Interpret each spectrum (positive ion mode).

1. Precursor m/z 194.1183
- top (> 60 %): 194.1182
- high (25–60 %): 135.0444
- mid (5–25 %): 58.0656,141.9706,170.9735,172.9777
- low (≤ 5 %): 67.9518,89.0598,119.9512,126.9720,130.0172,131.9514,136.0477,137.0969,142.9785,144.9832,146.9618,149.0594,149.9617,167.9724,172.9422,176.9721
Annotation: Fragment formulas: 149.0594 C9H9O2+, 137.0969 C9H13O+, 135.0444 C8H7O2+, 58.0656 C3H8N+. Composition C11H16NO2+; not identified further. Confidence 0.99. It comes off at 0.4 min.
Candidates, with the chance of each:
4-[2-(methylamino)propyl]benzoic acid, CNC(C)Cc1ccc(C(=O)O)cc1 as [M+H]+ 0.06
3,4-Methylenedioxy-N-methylamphetamine (MDMA), CNC(C)Cc1ccc2c(c1)OCO2 as [M+H]+ 0.06
(4-carboxyphenyl)methyl-trimethylazanium, C[N+](C)(C)Cc1ccc(C(=O)O)cc1 as [M]+ 0.05
other 0.83

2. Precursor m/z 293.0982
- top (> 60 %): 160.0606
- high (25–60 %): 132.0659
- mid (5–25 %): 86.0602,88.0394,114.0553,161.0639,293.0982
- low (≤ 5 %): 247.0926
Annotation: Neutral losses: CH2O2 (formic acid (or H2O + CO)) to 247.0926. Putatively EDTA (C10H16N2O8, [M+H]+): O=C(O)CN(CCN(CC(=O)O)CC(=O)O)CC(=O)O. It comes off at 0.4 min.

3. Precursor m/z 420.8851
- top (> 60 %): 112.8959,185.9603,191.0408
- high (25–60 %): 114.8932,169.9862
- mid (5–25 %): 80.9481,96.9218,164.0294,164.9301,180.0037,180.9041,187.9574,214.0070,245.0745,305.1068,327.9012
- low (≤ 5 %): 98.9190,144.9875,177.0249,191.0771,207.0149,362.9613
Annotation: Unassigned. It comes off at 0.6 min.

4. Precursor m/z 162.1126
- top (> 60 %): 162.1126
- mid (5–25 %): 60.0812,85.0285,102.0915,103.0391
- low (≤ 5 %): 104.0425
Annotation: Fragment formulas: 103.0391 C4H7O3+, 60.0812 C3H10N+. Composition C7H16NO3+; not identified further. Confidence 1.00. It comes off at 0.7 min.

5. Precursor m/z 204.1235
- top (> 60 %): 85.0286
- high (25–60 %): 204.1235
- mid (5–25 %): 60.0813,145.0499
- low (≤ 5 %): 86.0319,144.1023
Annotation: Peaks explained: 85.0286 C4H5O2+, 60.0813 C3H10N+. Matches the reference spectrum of Acetylcarnitine. Formula C9H18NO4, ion [M]+, structure CC(=O)OC(CC(=O)O)C[N+](C)(C)C. It comes off at 0.7 min.

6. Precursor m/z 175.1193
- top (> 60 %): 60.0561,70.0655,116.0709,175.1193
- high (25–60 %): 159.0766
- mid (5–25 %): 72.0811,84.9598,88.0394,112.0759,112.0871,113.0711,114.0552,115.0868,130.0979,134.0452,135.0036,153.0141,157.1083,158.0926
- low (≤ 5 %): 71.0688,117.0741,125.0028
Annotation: Neutral losses: H3N (ammonia) to 158.0926. Level 3: C6H14N4O2 | [M+H]+ | Arginine or isomer | N=C(N)NCCCC(N)C(=O)O. It comes off at 0.8 min.

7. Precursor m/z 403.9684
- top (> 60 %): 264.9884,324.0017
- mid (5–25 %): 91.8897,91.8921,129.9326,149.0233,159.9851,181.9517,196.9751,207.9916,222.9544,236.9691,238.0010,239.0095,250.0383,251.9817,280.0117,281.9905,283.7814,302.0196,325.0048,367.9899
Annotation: Unknown. It comes off at 0.8 min.

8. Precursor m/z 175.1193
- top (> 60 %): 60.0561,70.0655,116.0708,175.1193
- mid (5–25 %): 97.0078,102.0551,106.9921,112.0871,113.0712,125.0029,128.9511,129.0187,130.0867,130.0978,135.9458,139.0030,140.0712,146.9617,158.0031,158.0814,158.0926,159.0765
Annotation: Assigned ions: 130.0978 C5H12N3O+, 116.0708 C5H10NO2+, 70.0655 C4H8N+. Formula C6H14N4O2, ion [M+H]+. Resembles Arginine (N=C(N)NCCCC(N)C(=O)O) but not peak for peak; possibly an isomer. It comes off at 1.0 min.

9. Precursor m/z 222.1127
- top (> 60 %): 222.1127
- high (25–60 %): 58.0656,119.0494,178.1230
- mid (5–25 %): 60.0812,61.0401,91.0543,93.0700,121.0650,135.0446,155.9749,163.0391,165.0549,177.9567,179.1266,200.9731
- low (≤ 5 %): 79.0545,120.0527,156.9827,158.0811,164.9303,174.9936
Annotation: Fragment formulas: 178.1230 C11H16NO+, 165.0549 C9H9O3+, 119.0494 C8H7O+, 93.0700 C7H9+, 91.0543 C7H7+, 58.0656 C3H8N+. Composition C12H16NO3+; not identified further. Confidence 1.00. It comes off at 1.0 min.

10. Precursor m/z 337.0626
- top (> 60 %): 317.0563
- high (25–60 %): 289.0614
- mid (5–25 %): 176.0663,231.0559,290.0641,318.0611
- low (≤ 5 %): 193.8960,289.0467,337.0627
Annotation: Unassigned. It comes off at 1.0 min.

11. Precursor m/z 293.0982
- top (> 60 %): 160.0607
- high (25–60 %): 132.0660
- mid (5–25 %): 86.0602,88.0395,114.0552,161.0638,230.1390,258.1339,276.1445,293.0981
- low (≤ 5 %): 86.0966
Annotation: Assigned ions: 160.0607 C6H10NO4+, 132.0660 C5H10NO3+, 114.0552 C5H8NO2+, 88.0395 C3H6NO2+, 86.0602 C4H8NO+. Neutral formula C10H16N2O8 ([M+H]+); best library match EDTA, SMILES O=C(O)CN(CCN(CC(=O)O)CC(=O)O)CC(=O)O. It comes off at 1.1 min.

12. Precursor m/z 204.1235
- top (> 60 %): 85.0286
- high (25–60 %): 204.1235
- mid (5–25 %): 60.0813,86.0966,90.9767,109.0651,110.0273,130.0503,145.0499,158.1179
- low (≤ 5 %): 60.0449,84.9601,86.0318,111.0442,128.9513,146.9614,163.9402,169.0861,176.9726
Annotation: Fragment formulas: 145.0499 C6H9O4+, 86.0966 C5H12N+, 85.0286 C4H5O2+, 60.0813 C3H10N+. Composition C9H18NO4+; not identified further. Confidence 1.00. It comes off at 1.1 min.

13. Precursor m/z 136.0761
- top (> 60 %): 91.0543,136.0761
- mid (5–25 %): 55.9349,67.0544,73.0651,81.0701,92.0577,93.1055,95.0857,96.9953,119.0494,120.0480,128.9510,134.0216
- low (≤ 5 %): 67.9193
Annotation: Assigned ions: 119.0494 C8H7O+, 91.0543 C7H7+. Composition C8H10NO+; not identified further. Possibly formed in the source. Confidence 0.99. It comes off at 1.1 min.

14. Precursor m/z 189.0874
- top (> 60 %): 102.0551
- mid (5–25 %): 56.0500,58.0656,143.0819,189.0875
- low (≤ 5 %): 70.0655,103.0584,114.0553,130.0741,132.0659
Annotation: Assigned ions: 102.0551 C4H8NO2+, 58.0656 C3H8N+, 56.0500 C3H6N+. Composition C7H13N2O4+; not identified further. Possibly formed in the source. Confidence 1.00. It comes off at 1.2 min.

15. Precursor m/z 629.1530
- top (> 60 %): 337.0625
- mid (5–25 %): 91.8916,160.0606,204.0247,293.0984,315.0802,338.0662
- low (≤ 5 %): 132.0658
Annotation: Unassigned. It comes off at 1.2 min.

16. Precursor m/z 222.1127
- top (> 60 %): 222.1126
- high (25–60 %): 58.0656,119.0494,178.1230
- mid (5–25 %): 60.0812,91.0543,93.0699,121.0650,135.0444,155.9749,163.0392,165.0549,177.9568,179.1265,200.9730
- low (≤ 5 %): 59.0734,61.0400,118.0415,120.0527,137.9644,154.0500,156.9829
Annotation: Fragments: 178.1230 C11H16NO+, 119.0494 C8H7O+, 58.0656 C3H8N+. Composition C12H16NO3+; not identified further. Confidence 1.00. It comes off at 1.2 min.

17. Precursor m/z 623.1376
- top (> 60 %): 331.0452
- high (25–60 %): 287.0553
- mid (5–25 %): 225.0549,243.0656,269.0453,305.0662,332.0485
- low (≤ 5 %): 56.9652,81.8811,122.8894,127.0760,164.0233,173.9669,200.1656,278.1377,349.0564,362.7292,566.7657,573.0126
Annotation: Unknown. It comes off at 1.2 min.

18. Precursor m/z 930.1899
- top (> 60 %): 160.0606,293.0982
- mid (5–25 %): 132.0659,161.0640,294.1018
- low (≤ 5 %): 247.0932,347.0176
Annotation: No annotation. It comes off at 1.3 min.

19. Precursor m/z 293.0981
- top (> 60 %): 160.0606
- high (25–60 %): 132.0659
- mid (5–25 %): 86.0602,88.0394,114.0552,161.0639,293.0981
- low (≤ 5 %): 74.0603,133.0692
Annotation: Fragment formulas: 160.0606 C6H10NO4+, 132.0659 C5H10NO3+, 114.0552 C5H8NO2+. [M+H]+, C10H16N2O8, O=C(O)CN(CCN(CC(=O)O)CC(=O)O)CC(=O)O, EDTA [level 2]. It comes off at 1.4 min.

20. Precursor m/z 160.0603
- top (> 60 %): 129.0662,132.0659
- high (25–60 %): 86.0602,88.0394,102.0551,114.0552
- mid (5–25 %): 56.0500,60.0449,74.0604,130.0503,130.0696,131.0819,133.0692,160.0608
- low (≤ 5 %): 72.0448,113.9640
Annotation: Composition C6H10NO4+; not identified further. Possibly formed in the source. Confidence 0.98. It comes off at 1.4 min.

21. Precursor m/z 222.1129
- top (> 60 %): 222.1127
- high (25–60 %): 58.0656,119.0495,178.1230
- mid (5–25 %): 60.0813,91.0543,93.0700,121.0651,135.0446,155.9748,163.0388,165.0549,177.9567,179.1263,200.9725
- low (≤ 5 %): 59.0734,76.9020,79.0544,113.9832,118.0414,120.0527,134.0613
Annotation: Fragments: 178.1230 C11H16NO+, 165.0549 C9H9O3+, 135.0446 C8H7O2+, 119.0495 C8H7O+, 91.0543 C7H7+, 58.0656 C3H8N+. Composition C12H16NO3+; not identified further. Confidence 1.00. It comes off at 1.4 min.

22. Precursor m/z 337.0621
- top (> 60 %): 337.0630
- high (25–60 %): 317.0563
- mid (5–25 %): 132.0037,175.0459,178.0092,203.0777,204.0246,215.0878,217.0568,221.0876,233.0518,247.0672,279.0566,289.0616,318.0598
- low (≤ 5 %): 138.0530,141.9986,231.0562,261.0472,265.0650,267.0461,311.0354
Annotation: No confident match or formula. It comes off at 1.5 min.

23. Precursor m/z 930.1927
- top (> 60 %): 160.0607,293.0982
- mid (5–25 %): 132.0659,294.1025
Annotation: No confident match or formula. It comes off at 1.5 min.

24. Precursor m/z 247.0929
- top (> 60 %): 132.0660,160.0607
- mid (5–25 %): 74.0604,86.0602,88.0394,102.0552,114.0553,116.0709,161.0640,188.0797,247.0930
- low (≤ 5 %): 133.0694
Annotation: Fragments: 160.0607 C6H10NO4+, 132.0660 C5H10NO3+, 116.0709 C5H10NO2+, 114.0553 C5H8NO2+, 102.0552 C4H8NO2+, 86.0602 C4H8NO+. Composition C9H15N2O6+; not identified further. Confidence 1.00. It comes off at 1.5 min.
Candidates, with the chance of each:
O=C(O)CN(CO)CCN(CC(=O)O)CC(=O)O as [M+H-H2O]+ 0.17
C=[N+](CCN(CC(=O)O)CC(=O)O)CC(=O)O as [M]+ 0.06
other 0.77

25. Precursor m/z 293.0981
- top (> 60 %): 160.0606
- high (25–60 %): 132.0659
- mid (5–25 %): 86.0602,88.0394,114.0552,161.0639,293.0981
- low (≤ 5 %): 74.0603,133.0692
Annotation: Peaks explained: 160.0606 C6H10NO4+, 132.0659 C5H10NO3+. C10H16N2O8, seen as [M+H]+. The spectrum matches EDTA, O=C(O)CN(CCN(CC(=O)O)CC(=O)O)CC(=O)O (MSI level 2). It comes off at 1.6 min.

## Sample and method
Sample origin: Rattus norvegicus
Acquired on: Q Exactive
Sample: sex: male
Study: Nicotine Feeding Response Metabolomics
Keywords: nicotine, untargetted metabolomics
